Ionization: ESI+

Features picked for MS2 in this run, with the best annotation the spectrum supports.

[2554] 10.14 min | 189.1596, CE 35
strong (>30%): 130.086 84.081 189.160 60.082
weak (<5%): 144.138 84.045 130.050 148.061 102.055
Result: The ion is C9H21N2O2+. Estimated probability 1.00.
Annotated peaks: 60.082 = C3H10N+ | 84.081 = C5H10N+ | 130.086 = C6H12NO2+ (loss of C3H9N) | 144.138 = C8H18NO+ (loss of CH3NO) | 189.160 = precursor

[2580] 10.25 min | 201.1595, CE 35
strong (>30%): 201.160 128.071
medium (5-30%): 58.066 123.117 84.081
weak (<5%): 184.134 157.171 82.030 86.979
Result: Tentative composition C10H21N2O2+. Estimated probability 0.86.
Annotated peaks: 58.066 = C3H8N+ | 84.081 = C5H10N+ | 123.117 = C9H15+ (loss of CH6N2O2) | 128.071 = C6H10NO2+ (loss of C4H11N) | 184.134 = C10H18NO2+ (loss of NH3) | 201.160 = precursor
Candidates for C10H20N2O2 [M+H]+, with the chance of each: (2,2,6,6-tetramethylpiperidin-4-yl)carbamic acid, CC1(C)CC(NC(=O)O)CC(C)(C)N1 (0.22) | other (0.78)

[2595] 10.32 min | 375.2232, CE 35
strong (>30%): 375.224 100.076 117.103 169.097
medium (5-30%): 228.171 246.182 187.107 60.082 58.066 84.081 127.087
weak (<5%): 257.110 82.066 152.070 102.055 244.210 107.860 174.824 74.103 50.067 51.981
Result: The ion is C16H31N4O6+. Class: Carboxylic acids and derivatives. Estimated probability 0.93.
Annotated peaks: 58.066 = C3H8N+ | 60.082 = C3H10N+ | 82.066 = C5H8N+ | 84.081 = C5H10N+ | 100.076 = C5H10NO+ | 117.103 = C5H13N2O+ | 127.087 = C6H11N2O+ | 169.097 = C8H13N2O2+ | 187.107 = C8H15N2O3+ | 228.171 = C11H22N3O2+ | 246.182 = C11H24N3O3+ | 375.224 = precursor
